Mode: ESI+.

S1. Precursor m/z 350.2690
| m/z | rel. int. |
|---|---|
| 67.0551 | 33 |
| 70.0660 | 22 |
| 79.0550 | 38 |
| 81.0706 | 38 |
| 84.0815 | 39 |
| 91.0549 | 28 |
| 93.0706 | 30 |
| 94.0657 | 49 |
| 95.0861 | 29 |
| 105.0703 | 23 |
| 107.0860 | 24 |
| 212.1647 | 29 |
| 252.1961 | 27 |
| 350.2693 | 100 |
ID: Ion formula C21H36NO3+; adduct and structure open. Confidence 0.99. Energy setting: 27.5.
Annotated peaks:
  67.0551 C5H7+
  70.0660 C4H8N+
  79.0550 C6H7+
  81.0706 C6H9+
  84.0815 C5H10N+
  91.0549 C7H7+
  93.0706 C7H9+
  94.0657 C6H8N+
  95.0861 C7H11+
  105.0703 C8H9+
  107.0860 C8H11+
  212.1647 C12H22NO2+
  252.1961 C15H26NO2+
  350.2693 C21H36NO3+ precursor

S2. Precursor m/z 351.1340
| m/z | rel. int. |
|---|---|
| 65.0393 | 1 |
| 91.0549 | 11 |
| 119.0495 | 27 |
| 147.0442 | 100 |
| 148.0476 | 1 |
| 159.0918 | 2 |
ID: C20H19N2O4+; most likely C20H18N2O4 as [M+H]+. No structure assigned. Confidence 0.98. Energy setting: 27.5.
Chance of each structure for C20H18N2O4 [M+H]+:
  O=C(C=Cc1ccc(O)cc1)NC(Cc1c[nH]c2ccccc12)C(=O)O, p=0.38
  none of these, p=0.62
Annotated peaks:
  91.0549 C7H7+
  119.0495 C8H7O+
  147.0442 C9H7O2+

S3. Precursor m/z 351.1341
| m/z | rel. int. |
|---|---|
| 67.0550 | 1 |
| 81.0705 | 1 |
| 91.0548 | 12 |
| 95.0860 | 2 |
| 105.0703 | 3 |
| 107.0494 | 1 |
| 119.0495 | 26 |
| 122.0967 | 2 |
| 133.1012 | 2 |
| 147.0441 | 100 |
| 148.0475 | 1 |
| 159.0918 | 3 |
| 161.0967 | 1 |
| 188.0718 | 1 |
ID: C20H19N2O4+; most likely C20H18N2O4 as [M+H]+. No structure assigned. Confidence 0.97. Energy setting: 27.5.
Chance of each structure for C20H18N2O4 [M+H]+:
  O=C(C=Cc1ccc(O)cc1)NC(Cc1c[nH]c2ccccc12)C(=O)O, p=0.38
  none of these, p=0.62
Annotated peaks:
  91.0548 C7H7+
  119.0495 C8H7O+
  147.0441 C9H7O2+

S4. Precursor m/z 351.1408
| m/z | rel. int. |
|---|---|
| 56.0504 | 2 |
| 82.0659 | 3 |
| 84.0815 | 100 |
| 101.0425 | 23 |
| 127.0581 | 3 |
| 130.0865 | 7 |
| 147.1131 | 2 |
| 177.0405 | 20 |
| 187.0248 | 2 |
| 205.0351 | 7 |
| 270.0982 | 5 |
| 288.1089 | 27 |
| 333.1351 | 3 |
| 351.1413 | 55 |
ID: C14H27N2O4S2+; most likely C14H26N2O4S2 as [M+H]+. No structure assigned. Confidence 0.93. Energy setting: 27.5.
Annotated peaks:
  84.0815 C5H10N+
  101.0425 C5H9S+
  130.0865 C6H12NO2+
  177.0405 C7H13OS2+
  205.0351 C8H13O2S2+
  270.0982 C13H20NOS2+
  288.1089 C13H22NO2S2+
  351.1413 C14H27N2O4S2+ precursor

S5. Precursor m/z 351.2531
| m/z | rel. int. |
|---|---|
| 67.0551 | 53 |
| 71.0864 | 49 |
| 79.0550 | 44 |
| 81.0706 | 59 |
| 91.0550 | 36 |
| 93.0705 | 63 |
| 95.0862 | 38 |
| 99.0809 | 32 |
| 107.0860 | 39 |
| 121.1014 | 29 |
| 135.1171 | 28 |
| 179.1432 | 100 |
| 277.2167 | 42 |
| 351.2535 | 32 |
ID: Ion formula C21H35O4+; adduct and structure open. Confidence 1.00. Energy setting: 27.5.
Annotated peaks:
  67.0551 C5H7+
  71.0864 C5H11+
  79.0550 C6H7+
  81.0706 C6H9+
  91.0550 C7H7+
  93.0705 C7H9+
  95.0862 C7H11+
  99.0809 C6H11O+
  107.0860 C8H11+
  121.1014 C9H13+
  135.1171 C10H15+
  179.1432 C12H19O+
  277.2167 C18H29O2+
  351.2535 C21H35O4+ precursor

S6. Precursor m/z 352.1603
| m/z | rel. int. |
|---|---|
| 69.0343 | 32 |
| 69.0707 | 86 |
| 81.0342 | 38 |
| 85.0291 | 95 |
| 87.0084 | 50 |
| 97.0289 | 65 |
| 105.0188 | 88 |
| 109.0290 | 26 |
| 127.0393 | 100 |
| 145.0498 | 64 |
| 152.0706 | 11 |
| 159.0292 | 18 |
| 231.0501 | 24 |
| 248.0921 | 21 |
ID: Ion formula C14H26NO9+; adduct and structure open. Confidence 1.00. Energy setting: 27.5.
Annotated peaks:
  69.0343 C4H5O+
  69.0707 C5H9+
  81.0342 C5H5O+
  85.0291 C4H5O2+
  87.0084 C3H3O3+
  97.0289 C5H5O2+
  105.0188 C3H5O4+
  109.0290 C6H5O2+
  127.0393 C6H7O3+
  145.0498 C6H9O4+
  152.0706 C8H10NO2+
  159.0292 C6H7O5+
  248.0921 C13H14NO4+

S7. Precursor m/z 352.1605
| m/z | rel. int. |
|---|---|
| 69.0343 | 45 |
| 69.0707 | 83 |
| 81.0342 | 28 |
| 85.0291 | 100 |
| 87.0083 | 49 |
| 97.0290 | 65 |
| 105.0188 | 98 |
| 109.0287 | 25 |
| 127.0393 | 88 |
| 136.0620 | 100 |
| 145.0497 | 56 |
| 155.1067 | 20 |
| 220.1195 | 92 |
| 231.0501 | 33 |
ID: Ion formula C14H26NO9+; adduct and structure open. Confidence 0.98. Energy setting: 27.5.
Annotated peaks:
  69.0343 C4H5O+
  69.0707 C5H9+
  81.0342 C5H5O+
  85.0291 C4H5O2+
  87.0083 C3H3O3+
  97.0290 C5H5O2+
  105.0188 C3H5O4+
  109.0287 C6H5O2+
  127.0393 C6H7O3+
  145.0497 C6H9O4+
  155.1067 C9H15O2+
  220.1195 C9H18NO5+

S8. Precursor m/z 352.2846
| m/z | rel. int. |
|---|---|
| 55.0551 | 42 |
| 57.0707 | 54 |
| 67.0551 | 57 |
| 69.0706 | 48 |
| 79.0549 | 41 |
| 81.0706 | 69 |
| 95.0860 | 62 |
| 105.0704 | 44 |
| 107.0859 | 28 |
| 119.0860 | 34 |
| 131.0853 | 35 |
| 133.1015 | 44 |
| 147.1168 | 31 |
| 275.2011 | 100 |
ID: Ion formula C21H38NO3+; adduct and structure open. Confidence 1.00. Energy setting: 27.5.
Annotated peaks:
  55.0551 C4H7+
  57.0707 C4H9+
  67.0551 C5H7+
  69.0706 C5H9+
  79.0549 C6H7+
  81.0706 C6H9+
  95.0860 C7H11+
  105.0704 C8H9+
  107.0859 C8H11+
  119.0860 C9H11+
  131.0853 C10H11+
  133.1015 C10H13+
  147.1168 C11H15+
  275.2011 C18H27O2+

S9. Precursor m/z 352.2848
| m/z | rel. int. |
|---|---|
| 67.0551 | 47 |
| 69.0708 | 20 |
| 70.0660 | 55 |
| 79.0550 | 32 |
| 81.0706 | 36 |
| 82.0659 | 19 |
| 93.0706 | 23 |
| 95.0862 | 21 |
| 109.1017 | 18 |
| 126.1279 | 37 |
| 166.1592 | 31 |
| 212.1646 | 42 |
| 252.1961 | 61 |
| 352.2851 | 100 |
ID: Ion formula C21H38NO3+; adduct and structure open. Confidence 1.00. Energy setting: 27.5.
Annotated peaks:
  67.0551 C5H7+
  69.0708 C5H9+
  70.0660 C4H8N+
  79.0550 C6H7+
  81.0706 C6H9+
  82.0659 C5H8N+
  93.0706 C7H9+
  95.0862 C7H11+
  109.1017 C8H13+
  126.1279 C8H16N+
  166.1592 C11H20N+
  212.1646 C12H22NO2+
  252.1961 C15H26NO2+
  352.2851 C21H38NO3+ precursor

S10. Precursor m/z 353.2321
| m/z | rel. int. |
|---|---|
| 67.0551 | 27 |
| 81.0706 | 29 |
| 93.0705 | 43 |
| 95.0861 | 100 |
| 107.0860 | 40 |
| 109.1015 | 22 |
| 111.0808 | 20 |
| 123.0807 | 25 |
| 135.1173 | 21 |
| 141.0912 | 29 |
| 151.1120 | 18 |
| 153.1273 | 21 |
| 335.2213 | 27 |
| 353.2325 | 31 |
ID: C20H33O5+; most likely C20H32O5 as [M+H]+. No structure assigned. Confidence 0.72. Energy setting: 27.5.
Annotated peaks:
  67.0551 C5H7+
  81.0706 C6H9+
  93.0705 C7H9+
  95.0861 C7H11+
  107.0860 C8H11+
  109.1015 C8H13+
  111.0808 C7H11O+
  123.0807 C8H11O+
  135.1173 C10H15+
  141.0912 C8H13O2+
  151.1120 C10H15O+
  153.1273 C10H17O+
  353.2325 C20H33O5+ precursor

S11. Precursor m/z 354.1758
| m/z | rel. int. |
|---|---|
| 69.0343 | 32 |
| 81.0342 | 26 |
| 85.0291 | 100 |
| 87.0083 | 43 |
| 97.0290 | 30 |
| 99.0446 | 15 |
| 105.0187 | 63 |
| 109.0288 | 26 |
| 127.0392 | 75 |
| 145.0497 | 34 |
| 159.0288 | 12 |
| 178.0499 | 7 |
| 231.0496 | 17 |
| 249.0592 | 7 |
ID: C14H28NO9+; most likely C14H24O9 as [M+NH4]+. No structure assigned. Likely class: Fatty Acyls. Confidence 0.98. Energy setting: 27.5.
Chance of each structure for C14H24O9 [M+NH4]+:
  CC(C)CCOC1OC(COC(=O)CC(=O)O)C(O)C(O)C1O (in silico), p=0.07
  CCCCCOC1OC(COC(=O)CC(=O)O)C(O)C(O)C1O (in silico), p=0.05
  none of these, p=0.88
Annotated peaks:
  69.0343 C4H5O+
  81.0342 C5H5O+
  85.0291 C4H5O2+
  87.0083 C3H3O3+
  97.0290 C5H5O2+
  99.0446 C5H7O2+
  105.0187 C3H5O4+
  109.0288 C6H5O2+
  127.0392 C6H7O3+
  145.0497 C6H9O4+
  159.0288 C6H7O5+
  178.0499 C9H8NO3+

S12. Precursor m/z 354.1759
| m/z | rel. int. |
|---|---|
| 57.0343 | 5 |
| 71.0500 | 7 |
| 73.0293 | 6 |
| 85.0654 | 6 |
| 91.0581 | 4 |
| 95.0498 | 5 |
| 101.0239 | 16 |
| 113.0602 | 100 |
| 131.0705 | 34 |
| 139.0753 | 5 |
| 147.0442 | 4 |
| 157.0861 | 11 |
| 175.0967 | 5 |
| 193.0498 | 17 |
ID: C14H28NO9+; most likely C14H24O9 as [M+NH4]+. No structure assigned. Confidence 0.92. Energy setting: 27.5.
Annotated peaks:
  57.0343 C3H5O+
  71.0500 C4H7O+
  73.0293 C3H5O2+
  85.0654 C5H9O+
  95.0498 C6H7O+
  101.0239 C4H5O3+
  113.0602 C6H9O2+
  131.0705 C6H11O3+
  139.0753 C8H11O2+
  147.0442 C9H7O2+
  157.0861 C8H13O3+
  175.0967 C8H15O4+
  193.0498 C10H9O4+

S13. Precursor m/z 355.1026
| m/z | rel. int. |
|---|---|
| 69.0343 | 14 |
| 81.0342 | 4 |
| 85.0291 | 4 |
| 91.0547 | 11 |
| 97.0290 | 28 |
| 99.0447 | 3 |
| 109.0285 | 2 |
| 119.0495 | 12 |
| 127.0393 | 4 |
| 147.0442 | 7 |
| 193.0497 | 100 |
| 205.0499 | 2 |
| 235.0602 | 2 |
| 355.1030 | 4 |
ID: Level 3: related to the [M+H-H2O]+ ion of Glucopyranose, 1-O-[(2E)-3-(2-hydroxyphenyl)-1-oxo-2-propen-1-yl]-, O=C(C=Cc1ccccc1O)OC1OC(CO)C(O)C(O)C1O, with +CH2O2 (+46.0055 Da). (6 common, 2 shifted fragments) That gives C16H19O9+. The formula is firmer than the structure. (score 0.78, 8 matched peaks). Energy setting: 27.5.
Annotated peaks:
  69.0343 C4H5O+
  81.0342 C5H5O+
  85.0291 C4H5O2+
  91.0547 C7H7+
  109.0285 C6H5O2+
  119.0495 C8H7O+
  127.0393 C6H7O3+
  147.0442 C9H7O2+
  193.0497 C10H9O4+
  355.1030 C16H19O9+ precursor

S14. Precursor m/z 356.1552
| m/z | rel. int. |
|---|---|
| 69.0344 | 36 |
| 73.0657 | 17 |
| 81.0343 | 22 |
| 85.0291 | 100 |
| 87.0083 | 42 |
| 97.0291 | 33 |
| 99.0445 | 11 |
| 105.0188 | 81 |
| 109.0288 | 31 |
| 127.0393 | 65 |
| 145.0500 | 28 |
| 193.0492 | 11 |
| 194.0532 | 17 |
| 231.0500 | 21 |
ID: C13H26NO10+; most likely C13H22O10 as [M+NH4]+. No structure assigned. Confidence 0.99. Energy setting: 27.5.
Annotated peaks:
  69.0344 C4H5O+
  73.0657 C4H9O+
  81.0343 C5H5O+
  85.0291 C4H5O2+
  87.0083 C3H3O3+
  97.0291 C5H5O2+
  99.0445 C5H7O2+
  105.0188 C3H5O4+
  109.0288 C6H5O2+
  127.0393 C6H7O3+
  145.0500 C6H9O4+
  193.0492 C10H9O4+

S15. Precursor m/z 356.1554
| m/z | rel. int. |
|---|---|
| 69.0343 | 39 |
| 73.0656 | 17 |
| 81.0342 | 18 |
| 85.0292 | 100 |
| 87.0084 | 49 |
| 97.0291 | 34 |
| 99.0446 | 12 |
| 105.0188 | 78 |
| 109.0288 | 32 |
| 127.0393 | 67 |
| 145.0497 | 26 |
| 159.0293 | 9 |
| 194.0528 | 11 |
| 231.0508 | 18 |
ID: C13H26NO10+; most likely C13H22O10 as [M+NH4]+. No structure assigned. Confidence 0.99. Energy setting: 27.5.
Annotated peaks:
  69.0343 C4H5O+
  73.0656 C4H9O+
  81.0342 C5H5O+
  85.0292 C4H5O2+
  87.0084 C3H3O3+
  97.0291 C5H5O2+
  99.0446 C5H7O2+
  105.0188 C3H5O4+
  109.0288 C6H5O2+
  127.0393 C6H7O3+
  145.0497 C6H9O4+
  159.0293 C6H7O5+

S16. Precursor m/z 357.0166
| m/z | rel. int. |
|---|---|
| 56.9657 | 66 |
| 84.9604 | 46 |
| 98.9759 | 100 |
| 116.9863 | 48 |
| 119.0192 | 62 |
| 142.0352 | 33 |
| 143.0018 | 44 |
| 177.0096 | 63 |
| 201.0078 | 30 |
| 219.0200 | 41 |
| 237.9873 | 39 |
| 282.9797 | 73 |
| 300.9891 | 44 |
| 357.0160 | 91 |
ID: Not annotated. Energy setting: 27.5.

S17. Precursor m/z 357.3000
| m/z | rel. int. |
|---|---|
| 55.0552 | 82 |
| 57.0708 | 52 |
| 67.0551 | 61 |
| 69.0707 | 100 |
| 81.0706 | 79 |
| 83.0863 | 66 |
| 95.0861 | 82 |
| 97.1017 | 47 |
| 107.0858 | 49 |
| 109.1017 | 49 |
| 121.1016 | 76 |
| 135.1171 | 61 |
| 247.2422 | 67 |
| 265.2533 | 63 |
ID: Not annotated. Energy setting: 27.5.

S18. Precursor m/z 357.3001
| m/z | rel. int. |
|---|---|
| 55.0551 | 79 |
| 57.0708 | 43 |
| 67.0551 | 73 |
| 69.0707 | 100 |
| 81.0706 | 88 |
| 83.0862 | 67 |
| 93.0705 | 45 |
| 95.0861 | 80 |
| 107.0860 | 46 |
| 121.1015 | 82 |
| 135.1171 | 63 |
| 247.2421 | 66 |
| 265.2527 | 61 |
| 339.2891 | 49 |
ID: Unassigned. Energy setting: 27.5.

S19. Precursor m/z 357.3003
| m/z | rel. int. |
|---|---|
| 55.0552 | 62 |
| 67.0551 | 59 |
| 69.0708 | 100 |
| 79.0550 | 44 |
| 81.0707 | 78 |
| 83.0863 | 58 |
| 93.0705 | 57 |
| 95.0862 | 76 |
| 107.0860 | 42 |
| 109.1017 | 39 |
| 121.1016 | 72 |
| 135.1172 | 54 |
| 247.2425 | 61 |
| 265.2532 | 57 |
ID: Unassigned. Energy setting: 27.5.

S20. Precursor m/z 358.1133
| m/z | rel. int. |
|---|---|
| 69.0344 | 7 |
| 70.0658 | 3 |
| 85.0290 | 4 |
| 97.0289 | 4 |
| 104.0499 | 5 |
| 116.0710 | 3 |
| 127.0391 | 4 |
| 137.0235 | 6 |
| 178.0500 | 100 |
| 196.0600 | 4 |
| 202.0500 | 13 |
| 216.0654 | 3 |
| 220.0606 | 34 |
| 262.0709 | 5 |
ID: C15H20NO9+; most likely C15H19NO9 as [M+H]+. No structure assigned. Confidence 0.96. Energy setting: 27.5.
Annotated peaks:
  69.0344 C4H5O+
  104.0499 C7H6N+
  137.0235 C7H5O3+
  178.0500 C9H8NO3+
  220.0606 C11H10NO4+
  262.0709 C13H12NO5+

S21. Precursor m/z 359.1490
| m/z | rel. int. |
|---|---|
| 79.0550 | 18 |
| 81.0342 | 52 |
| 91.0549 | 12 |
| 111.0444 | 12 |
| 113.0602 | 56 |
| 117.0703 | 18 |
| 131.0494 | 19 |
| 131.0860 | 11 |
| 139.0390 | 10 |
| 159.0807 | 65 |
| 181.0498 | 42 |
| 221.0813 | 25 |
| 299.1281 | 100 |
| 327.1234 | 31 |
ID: Ion formula C20H23O6+; adduct and structure open. Confidence 0.99. Energy setting: 27.5.
Annotated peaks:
  79.0550 C6H7+
  81.0342 C5H5O+
  91.0549 C7H7+
  111.0444 C6H7O2+
  113.0602 C6H9O2+
  117.0703 C9H9+
  131.0494 C9H7O+
  131.0860 C10H11+
  139.0390 C7H7O3+
  159.0807 C11H11O+
  181.0498 C9H9O4+
  221.0813 C12H13O4+
  299.1281 C18H19O4+
  327.1234 C19H19O5+

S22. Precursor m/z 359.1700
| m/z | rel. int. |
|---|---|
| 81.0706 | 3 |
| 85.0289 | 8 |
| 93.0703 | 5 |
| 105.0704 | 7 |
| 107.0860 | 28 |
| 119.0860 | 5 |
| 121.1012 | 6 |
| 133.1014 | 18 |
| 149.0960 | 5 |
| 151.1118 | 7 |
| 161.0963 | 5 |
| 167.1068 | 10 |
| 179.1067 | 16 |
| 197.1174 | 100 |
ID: C17H27O8+; most likely C17H26O8 as [M+H]+. No structure assigned. Confidence 0.98. Energy setting: 27.5.
Annotated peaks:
  85.0289 C4H5O2+
  93.0703 C7H9+
  105.0704 C8H9+
  107.0860 C8H11+
  119.0860 C9H11+
  121.1012 C9H13+
  133.1014 C10H13+
  149.0960 C10H13O+
  151.1118 C10H15O+
  161.0963 C11H13O+
  167.1068 C10H15O2+
  179.1067 C11H15O2+
  197.1174 C11H17O3+

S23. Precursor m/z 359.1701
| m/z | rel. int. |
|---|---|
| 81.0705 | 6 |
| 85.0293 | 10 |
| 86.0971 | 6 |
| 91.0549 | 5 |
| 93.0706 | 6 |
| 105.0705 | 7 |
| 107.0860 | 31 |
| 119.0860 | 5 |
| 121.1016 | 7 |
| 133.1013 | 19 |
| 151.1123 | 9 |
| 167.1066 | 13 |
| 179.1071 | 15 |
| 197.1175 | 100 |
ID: C17H27O8+; most likely C17H26O8 as [M+H]+. No structure assigned. Confidence 0.97. Energy setting: 27.5.
Annotated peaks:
  81.0705 C6H9+
  85.0293 C4H5O2+
  91.0549 C7H7+
  93.0706 C7H9+
  105.0705 C8H9+
  107.0860 C8H11+
  119.0860 C9H11+
  121.1016 C9H13+
  133.1013 C10H13+
  151.1123 C10H15O+
  167.1066 C10H15O2+
  179.1071 C11H15O2+
  197.1175 C11H17O3+

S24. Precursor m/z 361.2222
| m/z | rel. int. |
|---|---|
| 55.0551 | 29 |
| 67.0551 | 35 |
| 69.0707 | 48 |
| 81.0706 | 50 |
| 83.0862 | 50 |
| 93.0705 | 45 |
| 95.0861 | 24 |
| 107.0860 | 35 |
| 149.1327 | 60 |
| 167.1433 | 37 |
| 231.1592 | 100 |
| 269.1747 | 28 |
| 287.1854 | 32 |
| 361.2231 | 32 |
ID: C18H33O7+; most likely C18H32O7 as [M+H]+. No structure assigned. Confidence 0.85. Energy setting: 27.5.
Annotated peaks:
  55.0551 C4H7+
  67.0551 C5H7+
  69.0707 C5H9+
  81.0706 C6H9+
  83.0862 C6H11+
  93.0705 C7H9+
  95.0861 C7H11+
  107.0860 C8H11+
  149.1327 C11H17+
  167.1433 C11H19O+
  231.1592 C12H23O4+
  269.1747 C15H25O4+
  287.1854 C15H27O5+
  361.2231 C18H33O7+ precursor

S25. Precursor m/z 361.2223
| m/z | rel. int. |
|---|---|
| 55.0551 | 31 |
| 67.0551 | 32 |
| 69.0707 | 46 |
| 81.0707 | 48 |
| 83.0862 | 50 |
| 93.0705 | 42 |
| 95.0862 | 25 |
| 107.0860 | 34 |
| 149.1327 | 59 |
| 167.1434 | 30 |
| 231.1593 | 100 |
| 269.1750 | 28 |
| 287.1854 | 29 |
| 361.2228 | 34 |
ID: C18H33O7+; most likely C18H32O7 as [M+H]+. No structure assigned. Confidence 0.85. Energy setting: 27.5.
Annotated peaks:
  55.0551 C4H7+
  67.0551 C5H7+
  69.0707 C5H9+
  81.0707 C6H9+
  83.0862 C6H11+
  93.0705 C7H9+
  95.0862 C7H11+
  107.0860 C8H11+
  149.1327 C11H17+
  167.1434 C11H19O+
  231.1593 C12H23O4+
  269.1750 C15H25O4+
  287.1854 C15H27O5+
  361.2228 C18H33O7+ precursor

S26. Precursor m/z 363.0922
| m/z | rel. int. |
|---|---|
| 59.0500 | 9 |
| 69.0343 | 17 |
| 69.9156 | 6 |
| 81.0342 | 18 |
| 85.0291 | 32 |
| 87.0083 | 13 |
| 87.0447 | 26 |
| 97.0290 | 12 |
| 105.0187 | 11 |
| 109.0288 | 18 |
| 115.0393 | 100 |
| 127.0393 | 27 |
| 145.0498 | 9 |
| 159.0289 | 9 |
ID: C14H19O11+; most likely C14H18O11 as [M+H]+. No structure assigned. Confidence 0.97. Energy setting: 27.5.
Chance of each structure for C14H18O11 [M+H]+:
  CC1=C(OC2OC(COC(=O)CC(=O)O)C(O)C(O)C2O)C(=O)CO1 (in silico), p=0.13
  CC1=C(OC2OC(COC(=O)CC(=O)O)C(O)C(O)C2O)COC1=O (in silico), p=0.03
  none of these, p=0.84
Annotated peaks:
  59.0500 C3H7O+
  69.0343 C4H5O+
  81.0342 C5H5O+
  85.0291 C4H5O2+
  87.0083 C3H3O3+
  87.0447 C4H7O2+
  97.0290 C5H5O2+
  105.0187 C3H5O4+
  109.0288 C6H5O2+
  115.0393 C5H7O3+
  127.0393 C6H7O3+
  145.0498 C6H9O4+
  159.0289 C6H7O5+

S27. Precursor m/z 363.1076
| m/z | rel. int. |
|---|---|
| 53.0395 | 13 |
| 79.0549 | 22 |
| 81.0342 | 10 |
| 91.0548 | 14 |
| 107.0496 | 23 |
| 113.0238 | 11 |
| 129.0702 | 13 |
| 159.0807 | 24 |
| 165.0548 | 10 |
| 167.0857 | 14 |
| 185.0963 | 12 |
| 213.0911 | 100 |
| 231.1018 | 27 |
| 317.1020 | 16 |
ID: C18H19O8+; most likely C18H18O8 as [M+H]+. No structure assigned. Confidence 0.75. Energy setting: 27.5.
Annotated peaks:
  53.0395 C4H5+
  79.0549 C6H7+
  81.0342 C5H5O+
  91.0548 C7H7+
  107.0496 C7H7O+
  113.0238 C5H5O3+
  129.0702 C10H9+
  159.0807 C11H11O+
  165.0548 C9H9O3+
  167.0857 C13H11+
  185.0963 C13H13O+
  213.0911 C14H13O2+
  231.1018 C14H15O3+
  317.1020 C17H17O6+

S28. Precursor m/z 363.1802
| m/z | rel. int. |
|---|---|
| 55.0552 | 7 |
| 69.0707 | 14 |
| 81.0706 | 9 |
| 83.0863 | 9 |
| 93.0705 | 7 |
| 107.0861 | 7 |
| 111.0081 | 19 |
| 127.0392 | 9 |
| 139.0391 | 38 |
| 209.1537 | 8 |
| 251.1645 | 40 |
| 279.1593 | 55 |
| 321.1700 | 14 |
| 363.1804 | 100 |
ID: C20H27O6+; most likely C20H26O6 as [M+H]+. No structure assigned. Confidence 0.92. Energy setting: 27.5.
Chance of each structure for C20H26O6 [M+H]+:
  O=c1cc(O)cc(CCCCCCCCCCc2cc(O)cc(=O)o2)o1 (in silico), p=0.19
  none of these, p=0.81
Annotated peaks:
  55.0552 C4H7+
  69.0707 C5H9+
  81.0706 C6H9+
  83.0863 C6H11+
  93.0705 C7H9+
  107.0861 C8H11+
  111.0081 C5H3O3+
  127.0392 C6H7O3+
  139.0391 C7H7O3+
  209.1537 C13H21O2+
  251.1645 C15H23O3+
  279.1593 C16H23O4+
  321.1700 C18H25O5+
  363.1804 C20H27O6+ precursor

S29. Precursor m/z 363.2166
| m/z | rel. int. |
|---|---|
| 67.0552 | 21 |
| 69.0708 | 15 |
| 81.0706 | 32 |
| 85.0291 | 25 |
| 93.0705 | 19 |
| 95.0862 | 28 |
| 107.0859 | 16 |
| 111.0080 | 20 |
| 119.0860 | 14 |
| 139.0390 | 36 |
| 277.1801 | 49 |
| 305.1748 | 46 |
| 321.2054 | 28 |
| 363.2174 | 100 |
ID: Ion formula C21H31O5+; adduct and structure open. Confidence 0.99. Energy setting: 27.5.
Annotated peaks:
  67.0552 C5H7+
  69.0708 C5H9+
  81.0706 C6H9+
  85.0291 C4H5O2+
  93.0705 C7H9+
  95.0862 C7H11+
  107.0859 C8H11+
  111.0080 C5H3O3+
  119.0860 C9H11+
  139.0390 C7H7O3+
  277.1801 C17H25O3+
  305.1748 C18H25O4+
  363.2174 C21H31O5+ precursor

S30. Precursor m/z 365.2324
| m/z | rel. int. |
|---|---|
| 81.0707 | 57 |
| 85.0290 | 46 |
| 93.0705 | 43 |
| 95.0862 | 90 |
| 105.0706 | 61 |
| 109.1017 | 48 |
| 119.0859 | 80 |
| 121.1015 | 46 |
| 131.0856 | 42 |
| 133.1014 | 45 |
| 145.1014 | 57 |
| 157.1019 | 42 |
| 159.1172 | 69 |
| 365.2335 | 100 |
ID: Ion formula C21H33O5+; adduct and structure open. Confidence 1.00. Energy setting: 27.5.
Annotated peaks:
  81.0707 C6H9+
  85.0290 C4H5O2+
  93.0705 C7H9+
  95.0862 C7H11+
  105.0706 C8H9+
  109.1017 C8H13+
  119.0859 C9H11+
  121.1015 C9H13+
  131.0856 C10H11+
  133.1014 C10H13+
  145.1014 C11H13+
  157.1019 C12H13+
  159.1172 C12H15+
  365.2335 C21H33O5+ precursor

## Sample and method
Organism listed for the study: Nephrolepis auriculata
MS platform: Q Exactive
Data set: Reference metabolome of Nephrolepis auriculata, several tissues, redundant spectra removed
